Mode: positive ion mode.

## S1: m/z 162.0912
162.0909=1.000 <precursor>;106.0648=0.245 <C7H8N+ loss of C3H4O>;107.0731=0.140 <C7H9N+•>;134.0603=0.134 <C8H8NO+ loss of C2H4>;144.0791=0.064;116.9676=0.056;79.0551=0.040 <C6H7+ loss of C4H5NO>;120.0786=0.039;77.0398=0.038;118.0685=0.037;108.0788=0.026;91.0433=0.025;100.0739=0.022;92.0488=0.020 <C6H6N+ loss of C4H6O>;145.0857=0.019;145.0729=0.016;125.0503=0.016;137.9921=0.016
The ion is C10H12NO+. Retention time: 59 s.

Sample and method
Organism or sample type: Dictyotales
MS platform: UHPLC-ESI-MS qTof
Preparation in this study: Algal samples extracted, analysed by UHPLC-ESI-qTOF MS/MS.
Study design: Metabolomic profiles of a worldwide collection of brown algae of the order Dictyotales were acquired to link chemistry to phylogeny and environment. Runs are individual algal specimens plus methanol blanks.
Project: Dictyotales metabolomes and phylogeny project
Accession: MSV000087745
